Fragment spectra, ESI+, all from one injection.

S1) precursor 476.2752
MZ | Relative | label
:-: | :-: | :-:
95.079 | 149 | 
109.098 | 119 | 
121.096 | 137 | 
123.112 | 147 | 
133.092 | 122 | 
135.112 | 207 | 
147.114 | 162 | C11H15+
159.119 | 141 | 
161.130 | 106 | C12H17+
184.069 | 122 | 
261.222 | 96 | 
304.263 | 327 | C20H34NO+
335.253 | 1000 | C21H35O3+
336.256 | 224 | 
-> Ion formula C23H43NO7P+; adduct and structure open. Eluted at 329 s.

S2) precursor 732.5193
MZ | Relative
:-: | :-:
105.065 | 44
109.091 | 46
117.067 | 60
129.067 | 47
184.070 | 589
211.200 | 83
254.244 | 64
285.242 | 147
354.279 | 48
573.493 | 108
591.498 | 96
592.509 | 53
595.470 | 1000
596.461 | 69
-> Unassigned. Eluted at 503 s.

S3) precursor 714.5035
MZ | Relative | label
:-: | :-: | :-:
121.098 | 59 | C9H13+
135.111 | 66 | 
137.128 | 72 | 
219.212 | 120 | 
237.222 | 140 | C16H29O+
263.233 | 128 | C18H31O+
264.265 | 50 | C18H34N+
306.277 | 105 | C20H36NO+
337.271 | 81 | C21H37O3+
571.483 | 53 | 
573.485 | 1000 | C37H65O4+
574.403 | 65 | 
574.484 | 441 | C33H69NO4P+
575.486 | 58 | 
-> Lipid: PE 34:3 (C39H72NO8P, [M+H]+). Sum composition; the individual chains are not resolved. Eluted at 532 s.

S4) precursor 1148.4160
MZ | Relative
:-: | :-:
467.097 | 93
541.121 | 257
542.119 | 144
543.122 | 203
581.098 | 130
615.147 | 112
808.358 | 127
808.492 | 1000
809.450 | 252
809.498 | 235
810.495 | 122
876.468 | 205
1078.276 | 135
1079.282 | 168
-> No annotation. Eluted at 643 s.

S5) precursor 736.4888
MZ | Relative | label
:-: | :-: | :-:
119.082 | 63 | 
131.080 | 110 | 
161.129 | 42 | C12H17+
173.130 | 45 | C13H17+
184.072 | 231 | C5H15NO4P+
185.130 | 44 | C14H17+
201.163 | 67 | C15H21+
211.204 | 142 | C14H27O+
254.247 | 47 | C16H32NO+
285.238 | 78 | C17H33O3+
354.277 | 64 | C24H36NO+
595.471 | 1000 | C39H63O4+
596.473 | 348 | 
597.482 | 94 | C39H65O4+
-> Ion formula C41H71NO8P+; adduct and structure open. Eluted at 504 s.

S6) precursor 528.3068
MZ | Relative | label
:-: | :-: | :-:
105.062 | 206 | 
109.097 | 179 | 
119.080 | 164 | 
131.083 | 248 | C10H11+
145.096 | 308 | 
147.114 | 259 | C11H15+
159.113 | 165 | C12H15+
173.131 | 179 | C13H17+
184.069 | 186 | 
356.292 | 445 | C24H38NO+
385.273 | 418 | C25H37O3+
387.288 | 1000 | C25H39O3+
388.293 | 313 | 
483.246 | 174 | C25H40O7P+ loss of C2H7N
-> Ion formula C27H47NO7P+; adduct and structure open. Likely class: Glycerophospholipids. Eluted at 353 s.

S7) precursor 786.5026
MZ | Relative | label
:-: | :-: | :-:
120.961 | 266 | 
145.994 | 49 | 
164.005 | 619 | 
415.219 | 65 | 
487.222 | 95 | 
623.500 | 318 | 
624.504 | 139 | 
645.483 | 1000 | 
646.486 | 454 | 
647.488 | 94 | 
743.458 | 384 | C41H69NaO8P+ loss of C2H5N
744.464 | 166 | 
745.467 | 51 | 
786.500 | 343 | precursor
-> Likely formula C43H74NO8P ([M+Na]+, ion C43H74NNaO8P+). Eluted at 563 s.

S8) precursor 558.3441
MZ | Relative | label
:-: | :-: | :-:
126.018 | 183 | 
149.128 | 126 | 
161.128 | 161 | 
175.146 | 188 | C13H19+
189.159 | 126 | 
201.161 | 414 | C15H21+
208.060 | 123 | 
215.176 | 362 | C16H23+
236.058 | 177 | 
283.240 | 168 | 
379.299 | 116 | 
504.312 | 209 | C29H46NO4S+ loss of 3 H2O
522.324 | 1000 | C29H48NO5S+ loss of 2 H2O
523.325 | 357 | 
-> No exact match. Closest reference: a known compound, CC(CCC(O)C(C)C(=O)O)C1CCC2C3C(O)CC4CC(O)CCC4(C)C3CCC12C ([M+H]+ 451.3418), shifted by +107.0041 (+C2H5NO2S). So [M+H]+ of C29H51NO7S. Treat the relationship as a lead only. Eluted at 305 s.

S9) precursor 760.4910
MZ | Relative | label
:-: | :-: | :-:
120.962 | 316 | 
164.004 | 912 | 
184.071 | 667 | 
313.273 | 156 | 
337.271 | 152 | 
597.481 | 264 | 
598.496 | 134 | 
619.465 | 1000 | 
620.471 | 377 | 
621.489 | 351 | 
622.487 | 134 | 
623.503 | 222 | 
717.447 | 259 | C39H67NaO8P+ loss of C2H5N
760.483 | 334 | precursor
-> Ion formula C41H72NNaO8P+; adduct and structure open. Eluted at 529 s.

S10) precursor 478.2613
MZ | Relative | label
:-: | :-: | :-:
126.017 | 591 | C5H4NO3+
159.113 | 272 | 
161.092 | 222 | 
175.109 | 293 | C12H15O+
175.144 | 221 | 
177.124 | 334 | C12H17O+
199.145 | 374 | C15H19+
208.062 | 469 | C7H14NO4S+
217.156 | 575 | 
335.235 | 624 | 
342.170 | 234 | 
353.246 | 1000 | 
354.249 | 305 | 
478.261 | 372 | precursor
-> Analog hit: Taurodeoxycholic acid | CC(CCC(=O)NCCS(=O)(=O)O)C1CCC2C3CCC4CC(O)CCC4(C)C3CC(O)C12C | [M+H-2H2O]+ | delta +13.9793 | +O -H2. Ion formula C26H40NO5S+. The formula is firmer than the structure. Eluted at 292 s.

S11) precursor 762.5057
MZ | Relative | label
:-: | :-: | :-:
117.065 | 41 | 
121.096 | 41 | 
164.006 | 109 | 
184.070 | 1000 | C5H15NO4P+
185.073 | 76 | 
219.209 | 42 | C16H27+
237.217 | 79 | C16H29O+
311.255 | 50 | C19H35O3+
601.514 | 117 | C39H69O4+
602.526 | 54 | C42H68NO+
619.461 | 48 | 
621.485 | 449 | C41H65O4+
622.490 | 279 | C37H69NO4P+
623.496 | 53 | 
-> Ion formula C43H73NO8P+; adduct and structure open. Likely class: Glycerophospholipids. Eluted at 510 s.

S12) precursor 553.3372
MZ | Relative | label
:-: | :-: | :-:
135.111 | 373 | 
141.014 | 648 | 
149.128 | 379 | 
163.145 | 306 | C12H19+
201.160 | 382 | C15H21+
213.164 | 265 | C16H21+
217.192 | 273 | C16H25+
323.269 | 1000 | C24H35+
324.278 | 277 | 
341.281 | 917 | C24H37O+
359.295 | 575 | C24H39O2+
517.311 | 594 | C30H45O7+ loss of 2 H2O
518.312 | 255 | 
520.343 | 372 | 
-> Ion formula C30H49O9+; adduct and structure open. Eluted at 330 s.
Ranked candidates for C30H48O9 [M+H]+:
- 22% lithocholoyl-3-O-(beta-glucuronate), CC(CCC(=O)O)C1CCC2C3CCC4CC(OC5OC(C(=O)O)C(O)C(O)C5O)CCC4(C)C3CCC12C
- 5% lithocholoyl-24-O-(beta-glucuronate), CC(CCC(=O)OC1OC(C(=O)O)C(O)C(O)C1O)C1CCC2C3CCC4CC(O)CCC4(C)C3CCC12C
- 73% other

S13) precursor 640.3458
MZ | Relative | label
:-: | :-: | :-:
122.055 | 96 | 
140.067 | 106 | 
152.066 | 135 | 
170.078 | 82 | C8H12NO3+
188.089 | 497 | C8H14NO4+
189.091 | 42 | 
206.100 | 88 | C8H16NO5+
220.033 | 108 | C7H11NO5P+
294.071 | 89 | 
337.271 | 1000 | C21H37O3+
338.275 | 207 | 
538.290 | 123 | 
556.301 | 189 | 
557.305 | 66 | 
-> Likely formula C29H54NO12P ([M+H]+, ion C29H55NO12P+). Eluted at 334 s.
Ranked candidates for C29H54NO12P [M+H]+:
- 44% CCCCCC=CCC=CCCCCCCCC(=O)OCC(O)COP(=O)(O)OCCNCC1(O)OCC(O)C(O)C1O
- 27% CCCCCC=CCC=CCCCCCCCC(=O)OC(CO)COP(=O)(O)OCCNCC1(O)OCC(O)C(O)C1O
- 6% Hexosyl LPE 18:2, CCCCCC=CCC=CCCCCCCCC(=O)OC(CO)COP(=O)(O)OCCNC1OC(CO)C(O)C(O)C1O
- 23% other

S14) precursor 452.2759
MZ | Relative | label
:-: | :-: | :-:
95.078 | 36 | 
98.978 | 38 | 
109.096 | 28 | 
121.096 | 40 | 
135.114 | 34 | 
137.126 | 25 | 
155.004 | 59 | 
161.133 | 30 | 
184.072 | 26 | 
237.216 | 69 | 
280.262 | 153 | C18H34NO+
311.256 | 1000 | C19H35O3+
312.259 | 160 | 
313.263 | 32 | 
-> Lipid: LPE 16:1 (C21H42NO7P, [M+H]+). Double-bond position and branching are not determined. Eluted at 331 s.

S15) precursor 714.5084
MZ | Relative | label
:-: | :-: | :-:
109.097 | 91 | 
121.098 | 65 | 
123.113 | 72 | 
161.128 | 62 | 
184.069 | 303 | 
239.229 | 139 | 
240.229 | 67 | C15H30NO+
243.207 | 107 | C18H27+
261.218 | 143 | C18H29O+
304.259 | 65 | C20H34NO+
317.253 | 96 | 
335.251 | 69 | C21H35O3+
573.487 | 1000 | C37H65O4+
574.488 | 355 | 
-> Ion formula C39H73NO8P+; adduct and structure open. Eluted at 473 s.

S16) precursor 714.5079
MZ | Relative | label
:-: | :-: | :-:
105.065 | 52 | 
109.100 | 60 | C8H13+
121.094 | 108 | 
135.112 | 57 | 
239.231 | 121 | 
261.215 | 53 | 
304.262 | 53 | C20H34NO+
335.240 | 52 | 
335.257 | 67 | 
573.403 | 113 | 
573.485 | 1000 | C37H65O4+
574.487 | 381 | 
575.462 | 70 | C36H63O5+
575.496 | 131 | C37H67O4+
-> PE 34:3, C39H72NO8P, [M+H]+; phosphatidylethanolamine by its class-specific fragments. Eluted at 563 s.

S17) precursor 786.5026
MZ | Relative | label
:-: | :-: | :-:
120.961 | 338 | 
145.992 | 58 | 
164.004 | 759 | 
415.223 | 90 | 
487.219 | 102 | C25H37NaO6P+
623.500 | 342 | 
624.507 | 134 | 
645.483 | 1000 | 
646.484 | 477 | 
647.490 | 120 | 
663.494 | 51 | 
743.459 | 358 | C41H69NaO8P+ loss of C2H5N
744.464 | 171 | 
786.502 | 299 | precursor
-> Likely formula C43H74NO8P ([M+Na]+, ion C43H74NNaO8P+). Eluted at 595 s.

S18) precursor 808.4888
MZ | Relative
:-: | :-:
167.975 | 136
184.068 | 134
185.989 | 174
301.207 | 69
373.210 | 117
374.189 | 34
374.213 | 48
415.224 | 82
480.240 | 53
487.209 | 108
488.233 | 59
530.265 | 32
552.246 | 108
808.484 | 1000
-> Unassigned. Eluted at 559 s.

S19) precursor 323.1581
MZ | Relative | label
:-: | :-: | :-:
96.076 | 56 | 
108.077 | 44 | 
109.100 | 35 | 
122.056 | 45 | 
124.069 | 143 | 
125.058 | 38 | 
136.072 | 495 | 
148.064 | 34 | 
164.024 | 43 | 
164.068 | 1000 | C9H10NO2+
165.071 | 64 | 
182.075 | 91 | 
242.055 | 35 | 
298.986 | 36 | 
-> Ion formula C16H23N2O5+; adduct and structure open. Eluted at 183 s.

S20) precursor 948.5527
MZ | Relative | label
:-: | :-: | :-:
164.004 | 57 | 
206.016 | 167 | C4H10NNaO5P+
228.080 | 72 | 
290.037 | 468 | 
291.044 | 44 | 
308.050 | 185 | 
326.058 | 1000 | 
327.065 | 60 | 
623.504 | 63 | 
645.487 | 135 | 
646.480 | 71 | 
743.467 | 113 | 
744.468 | 56 | 
948.555 | 157 | precursor
-> Likely formula C49H84NO13P ([M+Na]+, ion C49H84NNaO13P+). Eluted at 512 s.
Ranked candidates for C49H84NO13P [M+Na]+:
- 46% CCC=CCC=CCC=CCC=CCC=CCC=CCCC(=O)OC(COC(=O)CCCCCCCCCCCCCCC)COP(=O)(O)OCCNCC1(O)OCC(O)C(O)C1O
- 7% CCCCCC=CCC=CCC=CCC=CCCCC(=O)OC(COC(=O)CCCCCCCC=CCC=CCCCCC)COP(=O)(O)OCCNCC1(O)OCC(O)C(O)C1O
- 47% other

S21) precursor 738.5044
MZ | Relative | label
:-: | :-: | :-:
95.080 | 70 | 
119.081 | 49 | 
131.081 | 71 | 
133.097 | 54 | 
164.004 | 67 | 
201.161 | 107 | C15H21+
239.234 | 93 | C16H31O+
313.270 | 613 | C19H37O3+
314.273 | 130 | 
328.260 | 90 | C22H34NO+
595.467 | 70 | 
597.485 | 1000 | C39H65O4+
598.486 | 420 | 
599.496 | 96 | 
-> Lipid: PE 36:5 (C41H72NO8P, [M+H]+). Eluted at 530 s.

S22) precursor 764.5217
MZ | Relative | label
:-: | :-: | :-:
95.079 | 77 | 
101.067 | 43 | 
109.096 | 59 | 
145.099 | 50 | C11H13+
157.097 | 43 | 
164.004 | 41 | 
239.233 | 127 | C16H31O+
282.278 | 57 | C18H36NO+
313.270 | 111 | C19H37O3+
354.274 | 70 | 
385.273 | 52 | 
623.500 | 1000 | C41H67O4+
624.503 | 526 | C37H71NO4P+
625.509 | 112 | 
-> [M+H]+ of PE 38:6, C43H74NO8P (rule-based lipid annotation). Eluted at 594 s.

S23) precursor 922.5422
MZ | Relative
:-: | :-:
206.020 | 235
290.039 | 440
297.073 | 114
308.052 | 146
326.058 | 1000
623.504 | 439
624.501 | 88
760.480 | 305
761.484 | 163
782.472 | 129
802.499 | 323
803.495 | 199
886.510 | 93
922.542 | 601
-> Unknown. Eluted at 532 s.

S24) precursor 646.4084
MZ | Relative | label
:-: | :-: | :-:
107.044 | 74 | 
119.073 | 68 | 
121.060 | 98 | 
123.074 | 312 | 
165.089 | 618 | C10H13O2+
166.085 | 67 | C9H12NO2+
183.097 | 128 | 
184.070 | 206 | C5H15NO4P+
239.124 | 225 | C13H19O4+
310.308 | 71 | C20H40NO+
341.302 | 130 | C21H41O3+
395.311 | 128 | C24H43O4+
505.385 | 1000 | C31H53O5+
506.387 | 439 | 
-> Ion formula C33H61NO9P+; adduct and structure open. Eluted at 421 s.

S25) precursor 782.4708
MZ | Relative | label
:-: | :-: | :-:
164.000 | 193 | 
167.978 | 219 | 
184.070 | 604 | C5H15NO4P+
185.072 | 139 | 
185.992 | 184 | C6H5NO4P+
301.209 | 117 | 
347.194 | 107 | 
415.220 | 99 | 
461.204 | 188 | C25H34O6P+
526.214 | 118 | 
623.500 | 117 | C41H67O4+
643.460 | 125 | 
645.490 | 188 | 
782.470 | 1000 | precursor
-> The ion is best explained as C45H69NO8P+. Eluted at 543 s.

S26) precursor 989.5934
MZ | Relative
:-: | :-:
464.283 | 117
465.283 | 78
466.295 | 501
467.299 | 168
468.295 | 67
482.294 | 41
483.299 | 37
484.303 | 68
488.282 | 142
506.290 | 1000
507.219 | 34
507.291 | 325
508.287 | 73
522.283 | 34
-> Ion formula C52H90N2NaO10S2+; adduct and structure open. Eluted at 315 s.

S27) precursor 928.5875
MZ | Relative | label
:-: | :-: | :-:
188.089 | 225 | C8H14NO4+
206.015 | 76 | 
206.102 | 86 | C8H16NO5+
220.034 | 233 | C7H11NO5P+
239.236 | 72 | C16H31O+
268.055 | 72 | 
290.038 | 204 | C10H13NO7P+
326.060 | 438 | 
339.285 | 152 | C21H39O3+
623.501 | 670 | 
624.502 | 315 | 
625.516 | 1000 | 
626.519 | 425 | 
627.527 | 113 | 
-> Likely formula C49H86NO13P ([M+H]+, ion C49H87NO13P+). Eluted at 527 s.

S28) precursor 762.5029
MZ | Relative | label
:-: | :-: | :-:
120.961 | 282 | 
164.004 | 789 | 
226.949 | 109 | 
313.270 | 236 | C19H37O3+
463.220 | 93 | C23H37NaO6P+
599.502 | 313 | 
600.503 | 113 | 
621.483 | 1000 | 
622.486 | 403 | 
623.500 | 593 | 
624.503 | 197 | 
719.460 | 361 | C39H69NaO8P+ loss of C2H5N
720.461 | 167 | 
762.503 | 361 | precursor
-> Likely formula C41H74NO8P ([M+Na]+, ion C41H74NNaO8P+). Likely class: Glycerophospholipids. Eluted at 734 s.

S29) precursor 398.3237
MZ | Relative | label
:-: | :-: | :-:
107.079 | 53 | 
121.093 | 65 | 
135.113 | 76 | 
144.099 | 265 | C7H14NO2+
145.099 | 32 | C11H13+
149.130 | 64 | C11H17+
163.145 | 55 | C12H19+
219.210 | 100 | C16H27+
237.218 | 92 | C16H29O+
241.139 | 29 | C13H21O4+
283.191 | 39 | 
339.247 | 109 | C20H35O4+ loss of C3H9N
340.252 | 49 | 
398.325 | 1000 | precursor
-> Ion formula C23H44NO4+; adduct and structure open. Likely class: Fatty Acyls. Eluted at 336 s.

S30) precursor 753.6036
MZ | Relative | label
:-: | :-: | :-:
135.114 | 107 | C10H15+
149.129 | 189 | 
163.145 | 156 | 
177.158 | 95 | 
181.122 | 103 | C11H17O2+
184.071 | 196 | 
195.135 | 193 | C12H19O2+
209.151 | 130 | C13H21O2+
249.187 | 101 | 
263.195 | 119 | 
323.272 | 165 | C24H35+
341.280 | 119 | C24H37O+
359.293 | 1000 | C24H39O2+
360.295 | 315 | 
-> Ion formula C48H81O6+; adduct and structure open. Eluted at 385 s.

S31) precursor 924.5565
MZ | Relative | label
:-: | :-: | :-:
164.006 | 87 | C2H8NNaO4P+
188.090 | 99 | C8H14NO4+
206.016 | 177 | C4H10NNaO5P+
220.034 | 98 | 
290.038 | 442 | 
308.048 | 138 | 
326.059 | 1000 | 
327.063 | 101 | 
621.484 | 156 | 
623.501 | 719 | 
624.505 | 263 | 
625.513 | 171 | 
719.459 | 125 | 
924.557 | 167 | precursor
-> Likely formula C47H84NO13P ([M+Na]+, ion C47H84NNaO13P+). Likely class: Glycerophospholipids. Another ion of the same compound would help confirm this. Eluted at 523 s.

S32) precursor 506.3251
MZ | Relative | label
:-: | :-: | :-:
95.081 | 108 | 
98.980 | 169 | 
104.102 | 304 | 
107.083 | 93 | C8H11+
121.100 | 93 | C9H13+
124.995 | 101 | 
147.114 | 69 | C11H15+
155.005 | 125 | 
173.019 | 82 | C3H10O6P+
184.071 | 736 | C5H15NO4P+
245.227 | 77 | 
334.308 | 81 | C22H40NO+
337.269 | 1000 | C21H37O3+
365.297 | 168 | 
-> Lipid LPE 20:2 (C25H48NO7P, [M+H]+); chains and positions are not fixed. Eluted at 369 s.

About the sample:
Source given for the study: animalia
Instrument: maXis
Preparation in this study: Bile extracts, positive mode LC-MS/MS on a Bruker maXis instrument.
Method: positive mode LC-MS/MS, maXis
Material: bile
Data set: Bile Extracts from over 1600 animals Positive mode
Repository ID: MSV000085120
